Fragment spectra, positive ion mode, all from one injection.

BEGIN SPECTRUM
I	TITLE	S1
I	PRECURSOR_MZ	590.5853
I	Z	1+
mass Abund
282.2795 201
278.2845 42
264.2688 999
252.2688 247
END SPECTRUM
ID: Head-group and chain ions give ceramide: Cer 18:1;O2/21:0, C39H77NO3, [M+H-H2O]+. Eluted at 3798 s.
Peak assignments: 282.2795: C18H36NO+; 278.2845: C19H36N+; 264.2688: C18H34N+; 252.2688: C17H34N+

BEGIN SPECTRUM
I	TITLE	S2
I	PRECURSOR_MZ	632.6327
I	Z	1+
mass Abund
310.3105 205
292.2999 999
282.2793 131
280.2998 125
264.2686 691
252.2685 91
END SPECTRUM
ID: Level 3: Cer 42:1;O2 | C42H83NO3 | [M+H-H2O]+. Only the total of carbons and double bonds is known. Eluted at 3953 s.
Peak assignments: 310.3105: C20H40NO+; 292.2999: C20H38N+; 282.2793: C18H36NO+; 280.2998: C19H38N+; 264.2686: C18H34N+; 252.2685: C17H34N+

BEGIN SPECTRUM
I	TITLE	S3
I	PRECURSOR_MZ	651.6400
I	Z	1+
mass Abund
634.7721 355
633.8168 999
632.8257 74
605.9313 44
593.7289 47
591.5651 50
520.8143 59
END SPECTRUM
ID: Unassigned. Eluted at 3863 s.

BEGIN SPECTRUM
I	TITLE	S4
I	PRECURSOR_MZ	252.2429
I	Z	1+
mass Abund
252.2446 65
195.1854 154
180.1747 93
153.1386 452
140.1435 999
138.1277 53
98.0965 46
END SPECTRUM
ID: C15H30N3+; most likely C15H29N3 as [M+H]+. No structure assigned. Eluted at 4142 s.
Peak assignments: 252.2446: C15H30N3+ precursor; 195.1854: C12H23N2+ loss of C3H7N; 180.1747: C12H22N+ loss of C3H8N2; 153.1386: C9H17N2+ loss of C6H13N; 140.1435: C9H18N+; 138.1277: C9H16N+; 98.0965: C6H12N+

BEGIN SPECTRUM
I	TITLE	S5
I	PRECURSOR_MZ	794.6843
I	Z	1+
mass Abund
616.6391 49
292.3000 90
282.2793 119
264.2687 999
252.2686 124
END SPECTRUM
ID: C48H92NO7+; most likely C48H93NO8 as [M+H-H2O]+. No structure assigned. Likely class: Sphingolipids. Eluted at 3838 s.
Peak assignments: 616.6391: C42H82NO+; 292.3000: C20H38N+; 282.2793: C18H36NO+; 264.2687: C18H34N+; 252.2686: C17H34N+

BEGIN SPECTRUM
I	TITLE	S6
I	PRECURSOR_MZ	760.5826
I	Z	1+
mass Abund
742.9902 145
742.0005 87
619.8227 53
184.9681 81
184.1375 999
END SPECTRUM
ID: Ion formula C42H83NO8P+; adduct and structure open. Likely class: Glycerophospholipids. Eluted at 3896 s.

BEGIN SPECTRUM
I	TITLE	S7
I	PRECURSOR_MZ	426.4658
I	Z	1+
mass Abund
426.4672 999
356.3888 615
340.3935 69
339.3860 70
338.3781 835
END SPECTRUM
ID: Ion formula C28H60NO+; adduct and structure open. Likely class: Organonitrogen compounds. Eluted at 4103 s.
Peak assignments: 426.4672: C28H60NO+ precursor; 356.3888: C23H50NO+ loss of C5H10; 340.3935: C23H50N+ loss of C5H10O; 338.3781: C23H48N+ loss of C5H12O

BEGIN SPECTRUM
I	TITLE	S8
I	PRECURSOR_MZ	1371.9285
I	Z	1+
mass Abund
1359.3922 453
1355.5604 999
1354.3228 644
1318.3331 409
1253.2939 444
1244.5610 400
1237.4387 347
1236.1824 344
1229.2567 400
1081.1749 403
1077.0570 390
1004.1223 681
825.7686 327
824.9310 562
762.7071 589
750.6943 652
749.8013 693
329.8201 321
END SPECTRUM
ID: No annotation. Eluted at 3861 s.

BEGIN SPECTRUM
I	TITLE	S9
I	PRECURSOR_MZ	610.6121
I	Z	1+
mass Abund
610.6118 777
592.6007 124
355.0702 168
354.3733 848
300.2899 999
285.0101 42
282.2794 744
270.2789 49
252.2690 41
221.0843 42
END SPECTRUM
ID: [M+H]+ of Cer 39:0;O2, C39H79NO3. Eluted at 3985 s.
Peak assignments: 610.6118: C39H80NO3+ precursor; 592.6007: C39H78NO2+ loss of H2O; 354.3733: C23H48NO+; 300.2899: C18H38NO2+; 282.2794: C18H36NO+; 270.2789: C17H36NO+; 252.2690: C17H34N+

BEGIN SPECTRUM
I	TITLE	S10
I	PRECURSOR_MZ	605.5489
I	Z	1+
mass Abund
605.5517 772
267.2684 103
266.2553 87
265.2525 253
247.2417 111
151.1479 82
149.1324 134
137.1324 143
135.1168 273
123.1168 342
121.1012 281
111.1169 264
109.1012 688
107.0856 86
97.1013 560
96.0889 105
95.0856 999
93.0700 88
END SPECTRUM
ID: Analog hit: DG 34:1 | [M+H-H2O]+ | delta +28.0313 | +C2H4. That gives C39H73O4+. The formula is firmer than the structure. Eluted at 3840 s.
Peak assignments: 605.5517: C39H73O4+ precursor; 267.2684: C18H35O+; 265.2525: C18H33O+; 247.2417: C18H31+; 151.1479: C11H19+; 149.1324: C11H17+; 137.1324: C10H17+; 135.1168: C10H15+; 123.1168: C9H15+; 121.1012: C9H13+; 111.1169: C8H15+; 109.1012: C8H13+; 107.0856: C8H11+; 97.1013: C7H13+; 95.0856: C7H11+; 93.0700: C7H9+

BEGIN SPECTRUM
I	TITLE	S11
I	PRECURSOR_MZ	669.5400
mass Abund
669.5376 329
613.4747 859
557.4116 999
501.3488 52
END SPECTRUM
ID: Not annotated. Eluted at 3863 s.

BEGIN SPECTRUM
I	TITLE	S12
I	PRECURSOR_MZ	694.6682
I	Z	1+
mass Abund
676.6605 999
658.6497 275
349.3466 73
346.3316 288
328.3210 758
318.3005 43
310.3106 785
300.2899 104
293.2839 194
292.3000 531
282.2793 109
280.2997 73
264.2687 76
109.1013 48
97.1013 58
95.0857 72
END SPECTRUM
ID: C44H88NO4+; most likely C44H87NO4 as [M+H]+. No structure assigned. Likely class: Sphingolipids. Eluted at 3895 s.
Peak assignments: 676.6605: C44H86NO3+ loss of H2O; 658.6497: C44H84NO2+ loss of 2 H2O; 349.3466: C24H45O+; 346.3316: C20H44NO3+; 328.3210: C20H42NO2+; 318.3005: C18H40NO3+; 310.3106: C20H40NO+; 300.2899: C18H38NO2+; 293.2839: C20H37O+; 292.3000: C20H38N+; 282.2793: C18H36NO+; 280.2997: C19H38N+; 264.2687: C18H34N+; 109.1013: C8H13+; 97.1013: C7H13+; 95.0857: C7H11+

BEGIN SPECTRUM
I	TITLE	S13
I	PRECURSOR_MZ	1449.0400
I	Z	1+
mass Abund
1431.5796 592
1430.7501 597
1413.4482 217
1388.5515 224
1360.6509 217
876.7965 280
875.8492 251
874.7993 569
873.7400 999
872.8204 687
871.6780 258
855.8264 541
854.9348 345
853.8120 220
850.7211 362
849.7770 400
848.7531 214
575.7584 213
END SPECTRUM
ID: Not annotated. Eluted at 4125 s.

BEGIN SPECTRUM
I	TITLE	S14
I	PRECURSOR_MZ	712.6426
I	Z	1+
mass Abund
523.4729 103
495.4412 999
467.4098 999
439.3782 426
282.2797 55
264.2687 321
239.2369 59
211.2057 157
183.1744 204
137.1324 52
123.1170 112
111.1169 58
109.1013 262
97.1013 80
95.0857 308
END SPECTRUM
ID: Ion formula C43H86NO6+; adduct and structure open. Likely class: Glycerolipids. Eluted at 4059 s.
Peak assignments: 523.4729: C33H63O4+; 495.4412: C31H59O4+; 467.4098: C29H55O4+; 439.3782: C27H51O4+; 282.2797: C18H36NO+; 264.2687: C18H34N+; 239.2369: C16H31O+; 211.2057: C14H27O+; 183.1744: C12H23O+; 137.1324: C10H17+; 123.1170: C9H15+; 111.1169: C8H15+; 109.1013: C8H13+; 97.1013: C7H13+; 95.0857: C7H11+

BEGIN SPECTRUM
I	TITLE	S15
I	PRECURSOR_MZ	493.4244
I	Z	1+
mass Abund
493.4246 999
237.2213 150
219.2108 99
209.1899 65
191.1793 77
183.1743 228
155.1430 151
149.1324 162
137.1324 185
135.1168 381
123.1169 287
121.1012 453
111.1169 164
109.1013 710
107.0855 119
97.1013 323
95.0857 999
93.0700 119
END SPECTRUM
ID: C31H57O4+; most likely C31H58O5 as [M+H-H2O]+. No structure assigned. Likely class: Glycerolipids. Eluted at 4139 s.
Peak assignments: 493.4246: C31H57O4+ precursor; 237.2213: C16H29O+; 219.2108: C16H27+; 209.1899: C14H25O+; 191.1793: C14H23+; 183.1743: C12H23O+; 155.1430: C10H19O+; 149.1324: C11H17+; 137.1324: C10H17+; 135.1168: C10H15+; 123.1169: C9H15+; 121.1012: C9H13+; 111.1169: C8H15+; 109.1013: C8H13+; 107.0855: C8H11+; 97.1013: C7H13+; 95.0857: C7H11+; 93.0700: C7H9+

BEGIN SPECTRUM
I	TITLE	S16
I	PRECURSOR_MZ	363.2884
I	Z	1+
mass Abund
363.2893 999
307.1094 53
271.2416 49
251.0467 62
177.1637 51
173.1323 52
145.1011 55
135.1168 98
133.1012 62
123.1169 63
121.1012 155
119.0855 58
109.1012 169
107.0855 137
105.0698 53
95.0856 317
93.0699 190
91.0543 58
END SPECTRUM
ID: [M+H-H2O]+ of MG 20:3, C23H40O4. Eluted at 3786 s.
Peak assignments: 363.2893: C23H39O3+ precursor; 271.2416: C20H31+ loss of C3H8O3; 177.1637: C13H21+; 173.1323: C13H17+; 145.1011: C11H13+; 135.1168: C10H15+; 133.1012: C10H13+; 123.1169: C9H15+; 121.1012: C9H13+; 119.0855: C9H11+; 109.1012: C8H13+; 107.0855: C8H11+; 105.0698: C8H9+; 95.0856: C7H11+; 93.0699: C7H9+; 91.0543: C7H7+

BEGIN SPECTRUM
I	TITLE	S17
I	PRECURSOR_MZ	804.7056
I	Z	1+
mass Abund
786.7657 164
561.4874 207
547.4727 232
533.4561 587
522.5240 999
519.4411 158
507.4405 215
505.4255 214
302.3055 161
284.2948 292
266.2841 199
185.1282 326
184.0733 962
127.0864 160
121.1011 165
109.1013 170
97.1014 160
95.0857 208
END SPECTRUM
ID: Formula only (level 4): ion C50H94NO6+; adduct uncertain. Eluted at 4121 s.
Peak assignments: 561.4874: C36H65O4+; 547.4727: C35H63O4+; 533.4561: C34H61O4+; 522.5240: C34H68NO2+; 519.4411: C33H59O4+; 507.4405: C32H59O4+; 505.4255: C32H57O4+; 302.3055: C18H40NO2+; 284.2948: C18H38NO+; 266.2841: C18H36N+; 184.0733: C9H12O4+•; 121.1011: C9H13+; 109.1013: C8H13+; 97.1014: C7H13+; 95.0857: C7H11+

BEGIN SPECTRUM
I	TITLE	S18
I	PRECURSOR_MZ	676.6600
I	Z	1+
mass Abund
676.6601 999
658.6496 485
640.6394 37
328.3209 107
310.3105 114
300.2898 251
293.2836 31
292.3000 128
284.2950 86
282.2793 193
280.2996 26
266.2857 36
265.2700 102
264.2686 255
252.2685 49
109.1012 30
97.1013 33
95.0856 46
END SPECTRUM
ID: [M+H]+ of Cer 44:2;O2, C44H85NO3 (rule-based lipid annotation). Eluted at 3906 s.
Peak assignments: 676.6601: C44H86NO3+ precursor; 658.6496: C44H84NO2+ loss of H2O; 640.6394: C44H82NO+ loss of 2 H2O; 328.3209: C20H42NO2+; 310.3105: C20H40NO+; 300.2898: C18H38NO2+; 293.2836: C20H37O+; 292.3000: C20H38N+; 284.2950: C18H38NO+; 282.2793: C18H36NO+; 280.2996: C19H38N+; 266.2857: C18H36N+; 264.2686: C18H34N+; 252.2685: C17H34N+; 109.1012: C8H13+; 97.1013: C7H13+; 95.0856: C7H11+

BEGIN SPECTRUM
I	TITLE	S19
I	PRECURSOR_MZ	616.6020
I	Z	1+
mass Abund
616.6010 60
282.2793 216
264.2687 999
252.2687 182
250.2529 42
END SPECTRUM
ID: Ion formula C41H78NO2+; adduct and structure open. Likely class: Sphingolipids. Eluted at 3795 s.
Peak assignments: 616.6010: C41H78NO2+ precursor; 282.2793: C18H36NO+; 264.2687: C18H34N+; 252.2687: C17H34N+; 250.2529: C17H32N+

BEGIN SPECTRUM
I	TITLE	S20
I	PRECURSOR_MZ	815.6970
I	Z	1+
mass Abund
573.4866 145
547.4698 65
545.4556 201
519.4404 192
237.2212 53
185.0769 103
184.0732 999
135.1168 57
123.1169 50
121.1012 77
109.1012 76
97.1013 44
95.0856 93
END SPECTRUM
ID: Fragments are those of a sphingomyelin. Mass fits SM 42:1;O2, C47H95N2O6P, as [M+H]+. Only the total of carbons and double bonds is known. Eluted at 4094 s.
Peak assignments: 237.2212: C16H29O+; 184.0732: C5H15NO4P+; 135.1168: C10H15+; 123.1169: C9H15+; 121.1012: C9H13+; 109.1012: C8H13+; 97.1013: C7H13+; 95.0856: C7H11+

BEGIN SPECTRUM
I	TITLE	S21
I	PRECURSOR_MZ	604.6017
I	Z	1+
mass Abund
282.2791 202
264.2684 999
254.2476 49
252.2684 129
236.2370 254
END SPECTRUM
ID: Cer 18:1;O2/22:0, C40H79NO3, [M+H-H2O]+; ceramide by its class-specific fragments. Eluted at 3871 s.
Peak assignments: 282.2791: C18H36NO+; 264.2684: C18H34N+; 254.2476: C16H32NO+; 252.2684: C17H34N+; 236.2370: C16H30N+

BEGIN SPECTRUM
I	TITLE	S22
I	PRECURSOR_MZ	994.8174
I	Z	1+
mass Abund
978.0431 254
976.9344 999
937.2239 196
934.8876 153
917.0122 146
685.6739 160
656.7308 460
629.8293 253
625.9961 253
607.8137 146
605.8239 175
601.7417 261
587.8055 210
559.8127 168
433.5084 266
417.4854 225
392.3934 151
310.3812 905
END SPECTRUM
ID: No annotation. Eluted at 3912 s.

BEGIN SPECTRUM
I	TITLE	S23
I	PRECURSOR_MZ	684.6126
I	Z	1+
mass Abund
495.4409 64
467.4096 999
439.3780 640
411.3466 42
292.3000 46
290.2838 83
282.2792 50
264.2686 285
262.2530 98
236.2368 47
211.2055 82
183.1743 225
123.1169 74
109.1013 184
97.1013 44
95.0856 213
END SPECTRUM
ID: Ion formula C41H82NO6+; adduct and structure open. Likely class: Glycerolipids. Eluted at 3978 s.
Peak assignments: 495.4409: C31H59O4+; 467.4096: C29H55O4+; 439.3780: C27H51O4+; 411.3466: C25H47O4+; 292.3000: C20H38N+; 290.2838: C20H36N+; 282.2792: C18H36NO+; 264.2686: C18H34N+; 262.2530: C18H32N+; 236.2368: C16H30N+; 211.2055: C14H27O+; 183.1743: C12H23O+; 123.1169: C9H15+; 109.1013: C8H13+; 97.1013: C7H13+; 95.0856: C7H11+

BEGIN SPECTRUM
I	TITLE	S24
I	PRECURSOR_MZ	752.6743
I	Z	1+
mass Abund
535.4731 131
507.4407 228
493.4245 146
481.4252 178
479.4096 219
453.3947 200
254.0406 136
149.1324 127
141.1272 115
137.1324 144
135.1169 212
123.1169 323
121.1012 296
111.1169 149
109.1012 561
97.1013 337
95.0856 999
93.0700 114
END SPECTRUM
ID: Best ion formula, uncertain: C46H90NO6+. Eluted at 4105 s.
Peak assignments: 535.4731: C34H63O4+; 507.4407: C32H59O4+; 493.4245: C31H57O4+; 481.4252: C30H57O4+; 479.4096: C30H55O4+; 453.3947: C28H53O4+; 149.1324: C11H17+; 141.1272: C9H17O+; 137.1324: C10H17+; 135.1169: C10H15+; 123.1169: C9H15+; 121.1012: C9H13+; 111.1169: C8H15+; 109.1012: C8H13+; 97.1013: C7H13+; 95.0856: C7H11+; 93.0700: C7H9+

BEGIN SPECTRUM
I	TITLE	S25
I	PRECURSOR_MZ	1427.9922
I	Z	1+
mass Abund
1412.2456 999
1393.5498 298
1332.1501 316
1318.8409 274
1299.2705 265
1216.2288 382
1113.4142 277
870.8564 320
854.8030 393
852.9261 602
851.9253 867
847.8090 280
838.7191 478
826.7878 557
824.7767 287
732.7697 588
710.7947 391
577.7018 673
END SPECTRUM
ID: Unassigned. Eluted at 3971 s.

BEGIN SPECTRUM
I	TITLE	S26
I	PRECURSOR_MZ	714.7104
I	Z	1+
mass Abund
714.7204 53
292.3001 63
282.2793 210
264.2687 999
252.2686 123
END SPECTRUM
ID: Ion formula C48H92NO2+; adduct and structure open. Likely class: Sphingolipids. Eluted at 4117 s.
Peak assignments: 714.7204: C48H92NO2+ precursor; 292.3001: C20H38N+; 282.2793: C18H36NO+; 264.2687: C18H34N+; 252.2686: C17H34N+

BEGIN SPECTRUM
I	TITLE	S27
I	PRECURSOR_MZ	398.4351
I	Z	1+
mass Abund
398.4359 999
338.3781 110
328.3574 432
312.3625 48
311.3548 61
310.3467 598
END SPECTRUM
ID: Ion formula C26H56NO+; adduct and structure open. Eluted at 3995 s.
Peak assignments: 398.4359: C26H56NO+ precursor; 338.3781: C23H48N+ loss of C3H8O; 328.3574: C21H46NO+ loss of C5H10; 312.3625: C21H46N+ loss of C5H10O; 310.3467: C21H44N+ loss of C5H12O

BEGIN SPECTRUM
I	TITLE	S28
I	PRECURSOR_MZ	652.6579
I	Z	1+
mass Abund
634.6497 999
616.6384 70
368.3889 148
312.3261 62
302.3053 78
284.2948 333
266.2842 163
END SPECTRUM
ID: C42H86NO3+; most likely C42H85NO3 as [M+H]+. No structure assigned. Likely class: Sphingolipids. Eluted at 3988 s.
Peak assignments: 634.6497: C42H84NO2+ loss of H2O; 616.6384: C42H82NO+ loss of 2 H2O; 368.3889: C24H50NO+; 312.3261: C20H42NO+; 302.3053: C18H40NO2+; 284.2948: C18H38NO+; 266.2842: C18H36N+

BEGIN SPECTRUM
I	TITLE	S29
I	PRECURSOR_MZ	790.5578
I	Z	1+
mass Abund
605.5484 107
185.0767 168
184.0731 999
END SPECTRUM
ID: C42H81NO10P+; most likely C42H80NO10P as [M+H]+. No structure assigned. Likely class: Glycerophospholipids. Eluted at 3868 s.
Peak assignments: 605.5484: C39H73O4+; 184.0731: C5H15NO4P+

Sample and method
Organism or sample type: Homo sapiens
Instrument: LTQ Orbitrap Velos
Run details: time: 48 h; material: primary human airway epithelial cells; method: lipidomics LC-MS/MS positive mode, HSS T3 column, LTQ Orbitrap Velos; treatment: icMERS-CoV infection
Title: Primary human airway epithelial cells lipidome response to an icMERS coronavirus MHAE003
